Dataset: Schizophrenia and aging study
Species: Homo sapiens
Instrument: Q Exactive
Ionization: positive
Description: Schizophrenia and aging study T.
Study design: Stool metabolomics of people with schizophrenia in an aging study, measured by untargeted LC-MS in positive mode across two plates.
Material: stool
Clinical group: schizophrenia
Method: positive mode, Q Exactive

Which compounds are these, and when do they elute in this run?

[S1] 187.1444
55.9348  0.16 / 56.0499  0.21 (C3H6N+ (C6H13NO2 lost)) / 70.0654  0.08 (C4H8N+ (C5H11NO2 lost)) / 72.0810  0.30 (C4H10N+ (C5H9NO2 lost)) / 86.0965  0.46 (C5H12N+ (C4H7NO2 lost)) / 100.0393  0.36 (C4H6NO2+ (C5H13N lost)) / 105.9348  0.13 / 113.0823  0.16 / 114.0915  1.00 (C6H12NO+ (C3H7NO lost)) / 115.0949  0.08 / 123.9455  0.09 / 128.1071  0.47 (C7H14NO+ (C2H5NO lost)) / 128.9508  0.11 / 131.1181  0.86 (C6H15N2O+ (C3H4O lost)) / 132.1021  0.32 (C6H14NO2+ (C3H5N lost)) / 142.0865  0.07 (C7H12NO2+ (C2H7N lost)) / 143.1181  0.24 (C7H15N2O+ (C2H4O lost)) / 145.1337  0.21 (C7H17N2O+ (C2H2O lost)) / 163.9401  0.19 / 170.0560  0.57 / 171.0401  0.10 / 187.1444  0.19 (precursor)
Annotation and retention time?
Ion C9H19N2O2+, likely [M+H]+ of C9H18N2O2; structure open. Confidence 0.93. Elutes at 0.7 min.
Possible structures for C9H18N2O2 [M+H]+ (probability): N-(4-acetamidobutyl)propanamide, CCC(=O)NCCCCNC(C)=O (in silico) (21%); other (79%)

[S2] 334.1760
86.0964  0.59 (C5H12N+) / 111.0443  0.06 (C6H7O2+) / 130.0653  0.11 (C9H8N+) / 137.0601  0.08 (C8H9O2+ (C9H15N3O2 lost)) / 151.0391  0.04 (C8H7O3+ (C9H17N3O lost)) / 158.0598  0.14 (C10H8NO+ (C7H16N2O3 lost)) / 159.0915  0.10 (C10H11N2+ (C7H13NO4 lost)) / 175.0866  0.55 (C10H11N2O+ (C7H13NO3 lost)) / 176.0900  0.08 / 203.0818  0.14 (C11H11N2O2+ (C6H13NO2 lost)) / 204.0656  0.05 (C11H10NO3+ (C6H14N2O lost)) / 221.0918  1.00 (C11H13N2O3+ (C6H11NO lost)) / 222.0954  0.14 / 272.1761  0.05 (C16H22N3O+ (CH2O3 lost)) / 334.1775  0.06 (precursor)
Identity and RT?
Ion C17H24N3O4+, likely [M+H]+ of C17H23N3O4; structure open. Confidence 0.97. Elutes at 1.0 min.
Possible structures for C17H23N3O4 [M+H]+ (probability): CC(C)CC(N)C(=O)NC(CC1C(=O)Nc2ccccc21)C(=O)O (in silico) (11%); other (89%)

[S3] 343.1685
139.0214  0.07 (C7H7OS+) / 146.0602  0.09 (C9H8NO+ (C7H19NO3S lost)) / 147.0681  0.13 (C9H9NO+•) / 152.0529  0.23 (C8H10NS+ (C8H17NO4 lost)) / 180.0478  0.73 (C9H10NOS+ (C7H17NO3 lost)) / 181.0514  0.07 / 182.0636  0.18 (C9H12NOS+ (C7H15NO3 lost)) / 206.0636  0.06 / 269.0952  1.00 (C12H17N2O3S+ (C4H10O lost)) / 270.0987  0.14 / 287.1055  0.10 (C12H19N2O4S+ (C4H8 lost)) / 325.1578  0.10 (C16H25N2O3S+ (H2O lost)) / 343.1684  0.48 (precursor)
What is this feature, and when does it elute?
Ion C16H27N2O4S+, likely [M+H]+ of C16H26N2O4S; structure open. Class: Carboxylic acids and derivatives. Confidence 0.97. Elutes at 0.7 min.

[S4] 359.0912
70.0654  0.18 (C4H8N+) / 72.0810  0.05 (C4H10N+) / 86.0965  0.20 (C5H12N+) / 116.0707  1.00 (C5H10NO2+) / 117.0741  0.06 / 136.0759  0.12 (C8H10NO+) / 185.1651  0.11 / 213.1600  0.06 / 216.0328  0.12 (C8H10NO4S+ (C6H9NO3 lost)) / 359.0921  0.09 (precursor)
Identity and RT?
Ion C14H19N2O7S+, likely [M+H]+ of C14H18N2O7S; structure open. Confidence 0.97. Elutes at 0.8 min.
Possible structures for C14H18N2O7S [M+H]+ (probability): NC(Cc1ccc(OS(=O)(=O)O)cc1)C(=O)N1CCCC1C(=O)O (in silico) (21%); other (79%)

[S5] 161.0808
69.0701  0.43 (C5H9+ (C2H4O4 lost)) / 79.0543  0.41 (C6H7+ (CH6O4 lost)) / 97.0648  1.00 (C6H9O+ (CH2O2 + H2O lost)) / 98.0600  0.06 / 98.0681  0.07 / 100.0757  0.12 / 101.0597  0.04 (C5H9O2+ (C2H4O2 lost)) / 125.0599  0.74 (C7H9O2+ (2 H2O lost)) / 126.0632  0.06 / 142.0864  0.06 / 143.0704  0.84 (C7H11O3+ (H2O lost)) / 144.0737  0.06 / 161.0798  0.05 (precursor)
Identity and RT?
Ion C7H13O4+, likely [M+H]+ of C7H12O4; structure open. Confidence 0.96. Elutes at 0.4 min.

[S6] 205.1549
86.0964  0.06 (C5H12N+ (C4H9NO3 lost)) / 100.0757  1.00 (C5H10NO+ (C4H11NO2 lost)) / 101.0791  0.05 / 133.1054  0.07 / 142.0864  0.07 (C7H12NO2+ (C2H9NO lost)) / 160.0968  0.11 (C7H14NO3+ (C2H7N lost))
Identity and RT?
The ion is C9H21N2O3+. Confidence 0.98. Elutes at 0.6 min.

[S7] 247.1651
55.0547  0.04 (C4H7+ (C7H16N2O4 lost)) / 56.0499  0.04 (C3H6N+ (C8H17NO4 lost)) / 72.0810  0.67 (C4H10N+ (C7H13NO4 lost)) / 74.0602  0.15 (C3H8NO+ (C8H15NO3 lost)) / 130.0864  0.21 (C6H12NO2+ (C5H11NO2 lost)) / 130.1087  0.05 / 148.0969  1.00 (C6H14NO3+ (C5H9NO lost)) / 149.1002  0.07 / 158.0812  0.09 (C7H12NO3+ (C4H11NO lost)) / 224.9270  0.05 / 229.1544  0.07 (C11H21N2O3+ (H2O lost)) / 247.1647  0.05 (precursor)
Annotation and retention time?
The ion is C11H23N2O4+. Confidence 1.00. Elutes at 1.0 min.

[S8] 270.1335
56.0499  0.09 (C3H6N+) / 72.0809  0.07 (C4H10N+ (C9H10O5 lost)) / 74.0603  0.24 (C3H8NO+ (C10H12O4 lost)) / 81.0336  0.06 (C5H5O+ (C8H15NO4 lost)) / 84.0809  0.15 (C5H10N+ (C8H10O5 lost)) / 84.9597  0.08 / 102.0914  0.43 (C5H12NO+ (C8H8O4 lost)) / 127.0392  0.07 (C6H7O3+ (C7H13NO2 lost)) / 163.0754  0.17 (C10H11O2+ (C3H9NO3 lost)) / 165.0548  0.14 (C9H9O3+ (C4H11NO2 lost)) / 180.0212  0.13 / 181.0496  0.09 (C9H9O4+ (C4H11NO lost)) / 183.0656  0.08 (C9H11O4+ (C4H9NO lost)) / 193.0503  0.06 (C10H9O4+ (C3H11NO lost)) / 207.0656  0.09 (C11H11O4+ (C2H9NO lost)) / 211.1442  0.07 / 225.0755  0.08 (C11H13O5+ (C2H7N lost)) / 235.0605  0.10 / 248.9004  0.09 / 252.1233  0.09 (C13H18NO4+ (H2O lost)) / 253.0706  0.08 / 270.1336  1.00 (precursor)
Annotation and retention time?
The ion is C13H20NO5+. Confidence 0.98. Elutes at 0.9 min.

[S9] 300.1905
62.0604  0.07 (C2H8NO+) / 70.0654  0.71 (C4H8N+) / 72.0810  0.20 (C4H10N+) / 81.0700  0.05 (C6H9+) / 86.0965  0.47 (C5H12N+) / 90.0550  0.04 (C3H8NO2+) / 102.0914  0.81 (C5H12NO+ (C9H14N2O3 lost)) / 116.0707  0.20 (C5H10NO2+ (C9H16N2O2 lost)) / 123.1170  0.25 (C9H15+ (C5H11N3O4 lost)) / 183.1132  0.05 (C9H15N2O2+ (C5H11NO2 lost)) / 183.1495  0.07 (C10H19N2O+ (C4H7NO3 lost)) / 185.1650  0.21 (C10H21N2O+ (C4H5NO3 lost)) / 187.1080  1.00 (C8H15N2O3+ (C6H11NO lost)) / 188.1113  0.09 / 211.1076  0.18 (C10H15N2O3+ (C4H11NO lost)) / 211.1440  0.09 (C11H19N2O2+ (C3H7NO2 lost)) / 213.1596  0.10 (C11H21N2O2+ (C3H5NO2 lost)) / 217.9737  0.31 / 269.1136  0.10 / 283.1288  0.25 / 300.1913  0.10 (precursor)
Annotation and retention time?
Ion C14H26N3O4+, likely [M+H]+ of C14H25N3O4; structure open. Confidence 0.97. Elutes at 0.8 min.
Possible structures for C14H25N3O4 [M+H]+ (probability): Ile-Pro-Ala, CCC(C)C(N)C(=O)N1CCCC1C(=O)NC(C)C(=O)O (11%); other (89%)

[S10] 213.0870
70.0654  0.15 (C4H8N+ (C5H5NO4 lost)) / 72.0810  0.19 (C4H10N+ (C5H3NO4 lost)) / 84.0444  0.11 (C4H6NO+ (C5H7NO3 lost)) / 84.0808  0.05 (C5H10N+ (C4H3NO4 lost)) / 88.0758  0.04 (C4H10NO+ (C5H3NO3 lost)) / 113.0822  0.05 / 116.0707  0.33 (C5H10NO2+ (C4H3NO2 lost)) / 125.0711  0.71 (C6H9N2O+ (C3H4O3 lost)) / 126.0743  0.05 / 153.0659  0.19 (C7H9N2O2+ (C2H4O2 lost)) / 182.0926  0.06 / 182.1038  0.05 / 186.0877  0.07 / 195.0768  1.00 (C9H11N2O3+ (H2O lost)) / 196.0802  0.10 / 213.0871  0.19 (precursor)
What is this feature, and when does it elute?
Ion C9H13N2O4+, likely [M+H]+ of C9H12N2O4; structure open. Confidence 0.91. Elutes at 0.4 min.
Possible structures for C9H12N2O4 [M+H]+ (probability): O=C(O)CC1NC(=O)C2CCCN2C1=O (13%); other (87%)

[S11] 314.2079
70.0654  0.13 (C4H8N+) / 72.0810  0.04 (C4H10N+) / 81.0699  0.02 (C6H9+) / 83.0604  0.02 (C4H7N2+) / 95.0604  0.09 (C5H7N2+) / 110.0713  0.44 (C5H8N3+) / 111.0746  0.03 / 112.0869  0.06 (C5H10N3+) / 114.0913  0.03 (C6H12NO+) / 116.0706  0.02 (C5H10NO2+ (C10H18N2O2 lost)) / 156.0766  0.18 (C6H10N3O2+ (C9H18O2 lost)) / 157.0798  0.02 / 157.0970  0.04 (C7H13N2O2+ (C8H15NO2 lost)) / 183.0513  0.06 / 215.1395  0.10 (C10H19N2O3+ (C5H9NO lost)) / 229.1549  0.04 (C11H21N2O3+ (C4H7NO lost)) / 251.1362  0.08 / 253.1902  0.02 (C14H25N2O2+ (CH3NO2 lost)) / 268.2018  0.30 (C14H26N3O2+ (CH2O2 lost)) / 269.1858  0.03 (C14H25N2O3+ (CH3NO lost)) / 269.2050  0.03 / 314.2071  1.00 (precursor)
Which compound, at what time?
Tentative composition C15H28N3O4+. Confidence 0.84. Elutes at 1.0 min.

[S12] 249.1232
74.0239  0.04 (C2H4NO2+ (C11H13NO lost)) / 102.0550  0.05 (C4H8NO2+ (C9H9NO lost)) / 113.0709  0.04 (C5H9N2O+ (C8H8O2 lost)) / 130.0654  0.08 (C9H8N+ (C4H9NO3 lost)) / 144.0809  0.39 (C10H10N+ (C3H7NO3 lost)) / 158.0964  0.62 (C11H12N+ (C2H5NO3 lost)) / 168.0807  0.23 (C12H10N+ (CH7NO3 lost)) / 172.0757  0.39 (C11H10NO+ (C2H7NO2 lost)) / 173.0791  0.06 / 186.0915  0.04 (C12H12NO+ (CH5NO2 lost)) / 186.1127  0.18 / 188.0708  0.15 (C11H10NO2+ (C2H7NO lost)) / 196.0761  0.09 (C13H10NO+ (2 H2O + NH3 lost)) / 214.0863  0.48 (C13H12NO2+ (H2O + NH3 lost)) / 215.0894  0.05 / 231.1126  0.30 (C13H15N2O2+ (H2O lost)) / 232.0967  1.00 (C13H14NO3+ (NH3 lost)) / 233.1001  0.17 / 249.1232  0.08 (precursor)
Identity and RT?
Ion C13H17N2O3+, likely [M+H]+ of C13H16N2O3; structure open. Confidence 0.79. Elutes at 1.2 min.
Possible structures for C13H16N2O3 [M+H]+ (probability): 2-amino-3-[2-(2-hydroxyethyl)-1H-indol-3-yl]propanoic acid, NC(Cc1c(CCO)[nH]c2ccccc12)C(=O)O (19%); NC(CC12OCCC1Nc1ccccc12)C(=O)O (3%); NC(CC12CCOC1Nc1ccccc12)C(=O)O (3%); other (75%)

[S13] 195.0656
55.0183  0.04 (C3H3O+ (C7H8O3 lost)) / 83.9298  0.04 / 89.0597  0.09 / 107.0492  0.06 (C7H7O+ (C3H4O3 lost)) / 111.0553  0.03 / 121.0649  0.06 (C8H9O+ (C2H2O3 lost)) / 125.0599  0.15 (C7H9O2+ (C3H2O2 lost)) / 126.9721  0.04 / 131.9512  0.04 / 135.0442  0.04 (C8H7O2+ (C2H4O2 lost)) / 137.0600  0.10 (C8H9O2+ (C2H2O2 lost)) / 140.0457  0.05 / 149.0598  0.26 (C9H9O2+ (CH2O2 lost)) / 149.9613  0.06 / 150.0551  0.05 / 151.0868  0.03 / 153.0546  0.31 (C8H9O3+ (C2H2O lost)) / 167.0701  0.08 (C9H11O3+ (CO lost)) / 172.9775  0.05 / 177.0547  0.36 (C10H9O3+ (H2O lost)) / 178.0581  0.06 / 195.0655  1.00 (precursor)
Annotation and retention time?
Ion C10H11O4+, likely [M+H]+ of C10H10O4; structure open. Confidence 0.97. Elutes at 1.0 min.

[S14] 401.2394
70.0654  0.57 (C4H8N+) / 71.0688  0.04 / 86.0966  0.07 (C5H12N+) / 187.1079  1.00 (C8H15N2O3+) / 187.1444  0.23 (C9H19N2O2+) / 188.1116  0.09 / 188.1480  0.04 / 215.1391  0.06 (C10H19N2O3+ (C8H14N2O3 lost))
Annotation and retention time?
Ion C18H33N4O6+, likely [M+H]+ of C18H32N4O6; structure open. Confidence 0.99. Elutes at 1.3 min.
Possible structures for C18H32N4O6 [M+H]+ (probability): CCC(C)C(NC(=O)C(N)C(C)O)C(=O)N1CCCC1C(=O)NC(C)C(=O)O (in silico) (8%); CC(C)CC(NC(=O)C(N)C(C)O)C(=O)N1CCCC1C(=O)NC(C)C(=O)O (in silico) (6%); other (86%)

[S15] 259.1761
60.0561  0.06 / 69.0702  0.06 / 70.0654  0.15 (C4H8N+ (C7H15N3O3 lost)) / 72.0811  0.04 (C4H10N+ (C7H13N3O3 lost)) / 75.0555  0.04 / 81.0336  0.04 / 86.0964  0.09 (C5H12N+ (C6H11N3O3 lost)) / 101.0710  0.04 / 102.0914  0.04 (C5H12NO+ (C6H11N3O2 lost)) / 112.0871  0.05 (C5H10N3+ (C6H13NO3 lost)) / 113.0710  0.04 (C5H9N2O+ (C6H14N2O2 lost)) / 115.0867  0.14 (C5H11N2O+ (C6H12N2O2 lost)) / 116.0707  0.17 (C5H10NO2+ (C6H13N3O lost)) / 130.0978  0.04 (C5H12N3O+ (C6H11NO2 lost)) / 132.1022  0.07 / 158.0924  0.35 (C6H12N3O2+ (C5H11NO lost)) / 175.1191  0.26 (C6H15N4O2+ (C5H8O lost)) / 199.1446  0.08 (C10H19N2O2+ (CH4N2O lost)) / 200.1286  0.20 (C10H18NO3+ (CH5N3 lost)) / 219.9687  0.06 / 242.1498  0.19 (C11H20N3O3+ (NH3 lost)) / 259.1763  1.00 (precursor)
Which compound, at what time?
C11H22N4O3, seen as [M+H]+. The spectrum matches Arg-C5:0, C(C)CCC(=O)NC(CCCNC(=N)N)C(=O)O (MSI level 2). Elutes at 0.8 min.

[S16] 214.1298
70.0654  1.00 (C4H8N+ (C4H8N4O2 lost)) / 72.0810  0.06 (C4H10N+ (C4H6N4O2 lost)) / 113.0822  0.16 (C4H9N4+ (C4H7NO2 lost)) / 179.0816  0.05 / 182.1038  0.33 (C7H12N5O+ (CH4O lost)) / 197.0924  0.05 / 214.1299  0.31 (precursor)
Identity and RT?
The ion is C8H16N5O2+. Confidence 0.94. Elutes at 0.4 min.

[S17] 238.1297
84.9597  0.04 / 114.0551  0.07 (C5H8NO2+ (C5H8N4 lost)) / 142.0501  0.17 / 168.0768  0.16 (C7H10N3O2+ (C3H6N2 lost)) / 193.0723  0.35 (C8H9N4O2+ (C2H7N lost)) / 206.0801  0.09 / 216.0542  0.09 / 221.1032  1.00 (C10H13N4O2+ (NH3 lost)) / 222.1067  0.14 / 238.1298  0.93 (precursor)
Identity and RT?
Level 4: C10H16N5O2+. Elutes at 1.1 min.

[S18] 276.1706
81.0336  1.00 (C5H5O+ (C10H17N3O lost)) / 84.0808  0.10 (C5H10N+ (C10H12N2O2 lost)) / 86.0967  0.05 (C5H12N+ (C10H10N2O2 lost)) / 100.0757  0.17 (C5H10NO+ (C10H12N2O lost)) / 111.0442  0.05 (C6H7O2+ (C9H15N3 lost)) / 112.0757  0.10 (C6H10NO+ (C9H12N2O lost)) / 120.0812  0.07 (C8H10N+ (C7H12N2O2 lost)) / 129.1024  0.46 (C6H13N2O+ (C9H9NO lost)) / 130.0867  0.07 (C6H12NO2+ (C9H10N2 lost)) / 147.1129  0.29 (C6H15N2O2+ (C9H7N lost)) / 175.0867  0.10 (C10H11N2O+ (C5H11NO lost)) / 231.1497  0.06 (C14H19N2O+ (CH3NO lost)) / 259.1440  0.44 (C15H19N2O2+ (NH3 lost)) / 259.1647  0.17 / 260.1479  0.06 / 276.1706  0.30 (precursor)
What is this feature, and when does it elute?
The ion is C15H22N3O2+. Confidence 0.99. Elutes at 0.6 min.
Possible structures for C15H21N3O2 [M+H]+ (probability): 3-(4-aminobutyl)-6-benzylpiperazine-2,5-dione, NCCCCC1NC(=O)C(Cc2ccccc2)NC1=O (28%); other (72%)

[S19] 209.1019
57.0339  0.08 (C3H5O+ (C5H12O5 lost)) / 61.0288  0.45 (C2H5O2+ (C6H12O4 lost)) / 69.0337  0.13 (C4H5O+ (C4H12O5 lost)) / 73.0286  0.19 (C3H5O2+ (C5H12O4 lost)) / 81.0336  0.05 (C5H5O+ (C3H12O5 lost)) / 85.0284  1.00 (C4H5O2+ (C4H12O4 lost)) / 86.0318  0.05 / 87.0440  0.05 (C4H7O2+ (C4H10O4 lost)) / 91.0389  0.47 (C3H7O3+ (C5H10O3 lost)) / 97.0284  0.31 (C5H5O2+ (C3H12O4 lost)) / 99.0440  0.10 (C5H7O2+ (C3H10O4 lost)) / 109.0285  0.06 (C6H5O2+ (C2H12O4 lost)) / 114.0915  0.06 / 127.0391  0.21 (C6H7O3+ (C2H10O3 lost)) / 145.0497  0.20 (C6H9O4+ (C2H8O2 lost)) / 150.0550  0.06 / 152.0567  0.11 / 192.0657  0.04
What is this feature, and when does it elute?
Ion C8H17O6+, likely [M+H]+ of C8H16O6; structure open. Class: Organooxygen compounds. Confidence 0.93. Elutes at 0.3 min.
Possible structures for C8H16O6 [M+H]+ (probability): Eleutheroside C, CCOC1OC(CO)C(O)C(O)C1O (35%); other (65%)

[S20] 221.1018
60.0448  0.05 / 67.0545  0.04 (C5H7+ (C4H10O6 lost)) / 69.0338  0.06 (C4H5O+ (C5H12O5 lost)) / 83.0492  0.11 (C5H7O+ (C4H10O5 lost)) / 85.0648  0.07 (C5H9O+ (C4H8O5 lost)) / 86.0965  0.05 / 93.0335  0.11 (C6H5O+ (C3H12O5 lost)) / 95.0491  0.28 (C6H7O+ (C3H10O5 lost)) / 97.0284  0.05 (C5H5O2+ (C4H12O4 lost)) / 111.0441  0.30 (C6H7O2+ (C3H10O4 lost)) / 121.0285  0.04 (C7H5O2+ (C2H12O4 lost)) / 122.0577  1.00 / 123.0611  0.07 / 129.0548  0.07 (C6H9O3+ (C3H8O3 lost)) / 139.0392  0.29 (C7H7O3+ (C2H10O3 lost)) / 157.0858  0.08 (C8H13O3+ (CH2O2 + H2O lost)) / 167.0703  0.07 (C9H11O3+ (3 H2O lost))
What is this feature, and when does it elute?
The ion is C9H17O6+. Confidence 0.98. Elutes at 0.5 min.

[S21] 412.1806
86.0965  0.08 (C5H12N+) / 126.0552  0.24 (C6H8NO2+) / 130.1089  0.08 / 132.1022  0.13 (C6H14NO2+) / 138.0552  1.00 (C7H8NO2+) / 139.0586  0.05 / 144.0658  0.15 (C6H10NO3+) / 168.0656  0.34 (C8H10NO3+) / 186.0763  0.37 (C8H12NO4+) / 187.0796  0.05 / 204.0868  0.86 (C8H14NO5+) / 205.0901  0.07 / 250.1286  0.10 (C10H20NO6+ (C6H10O5 lost))
Annotation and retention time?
Ion C16H30NO11+, likely [M+H]+ of C16H29NO11; structure open. Confidence 0.98. Elutes at 0.4 min.
Possible structures for C16H29NO11 [M+H]+ (probability): CCOC1OC(CO)C(O)C(OC2OC(CO)C(O)C(O)C2O)C1NC(C)=O (in silico) (19%); other (81%)

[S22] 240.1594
70.0654  0.26 (C4H8N+ (C9H14O3 lost)) / 84.0810  0.08 (C5H10N+ (C8H12O3 lost)) / 89.0597  0.07 / 98.0601  0.11 (C5H8NO+ (C8H14O2 lost)) / 112.0758  0.15 (C6H10NO+ (C7H12O2 lost)) / 113.0823  0.22 / 123.0442  0.13 (C7H7O2+ (C6H15NO lost)) / 130.1090  0.27 / 156.9946  0.12 / 163.0752  0.08 (C10H11O2+ (C3H11NO lost)) / 165.0544  0.09 / 166.0864  1.00 (C9H12NO2+ (C4H10O lost)) / 167.0895  0.08 / 177.0915  0.06 (C11H13O2+ (C2H9NO lost)) / 182.0929  0.07 / 194.0816  0.11 / 194.1180  0.12 (C11H16NO2+ (C2H6O lost)) / 222.1126  0.07 / 222.1236  0.15 / 222.1490  0.11 (C13H20NO2+ (H2O lost)) / 223.0961  0.13 / 240.1595  0.14 (precursor)
Which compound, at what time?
The ion is C13H22NO3+. Confidence 0.97. Elutes at 0.9 min.
Possible structures for C13H21NO3 [M+H]+ (probability): Salbutamol, CC(C)(C)NCC(O)c1ccc(O)c(CO)c1 (11%); other (89%)

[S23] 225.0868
85.0285  0.05 (C4H5O2+ (C6H8N2O2 lost)) / 116.0707  0.05 (C5H10NO2+ (C5H3NO2 lost)) / 124.0871  0.13 / 146.0602  1.00 (C9H8NO+ (CH5NO3 lost)) / 147.0634  0.11 / 149.0822  0.04 / 160.1120  0.07 / 178.1227  0.07 / 183.0442  0.14 / 192.0495  0.06 / 194.1404  0.16
Which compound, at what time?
The ion is C10H13N2O4+. Confidence 0.95. Elutes at 0.8 min.

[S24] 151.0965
57.0339  1.00 (C3H5O+ (C3H10O3 lost)) / 59.0495  0.14 (C3H7O+ (C3H8O3 lost)) / 69.0338  0.05 (C4H5O+ (C2H10O3 lost)) / 75.0442  0.63 (C3H7O2+ (C3H8O2 lost)) / 87.0440  0.07 (C4H7O2+ (C2H8O2 lost)) / 89.0597  0.06 (C4H9O2+ (C2H6O2 lost)) / 100.0243  0.05 / 110.0349  0.07 / 128.0193  0.11 / 133.0319  0.06
Annotation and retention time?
Ion C6H15O4+, likely [M+H]+ of C6H14O4; structure open. Confidence 0.98. Elutes at 0.4 min.

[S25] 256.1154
62.0605  0.03 (C2H8NO+ (C8H11NaO4 lost)) / 70.0652  0.03 (C4H8N+ (C6H11NaO5 lost)) / 84.0808  0.02 (C5H10N+ (C5H9NaO5 lost)) / 84.9597  0.04 / 89.0596  0.04 (C4H9O2+ (C6H10NNaO3 lost)) / 91.8875  0.03 / 94.1144  0.02 / 107.0492  0.03 (C7H7O+ (C3H12NNaO4 lost)) / 111.0444  0.02 (C6H7O2+ (C4H12NNaO3 lost)) / 112.0369  0.10 (C3H7NNaO2+ (C7H12O3 lost)) / 112.0757  0.03 (C6H10NO+ (C4H9NaO4 lost)) / 114.1278  0.06 (C7H16N+ (C3H3NaO5 lost)) / 126.0548  0.02 (C6H8NO2+ (C4H11NaO3 lost)) / 133.0859  0.03 (C6H13O3+ (C4H6NNaO2 lost)) / 160.0755  0.03 (C10H10NO+ (H9NaO4 lost)) / 167.0677  0.15 (C7H12NaO3+ (C3H7NO2 lost)) / 210.1130  0.05 / 238.1048  0.16 (C10H17NNaO4+ (H2O lost)) / 239.1490  0.03 / 256.1154  1.00 (precursor)
Annotation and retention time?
Ion C10H19NNaO5+, likely [M+Na]+ of C10H19NO5; structure open. Confidence 0.99. Elutes at 1.3 min.
Possible structures for C10H19NO5 [M+Na]+ (probability): CC(O)C(C)(C)C(O)C(=O)NCCC(=O)O (22%); COC(C(=O)NCCC(=O)O)C(C)(C)CO (5%); other (73%)
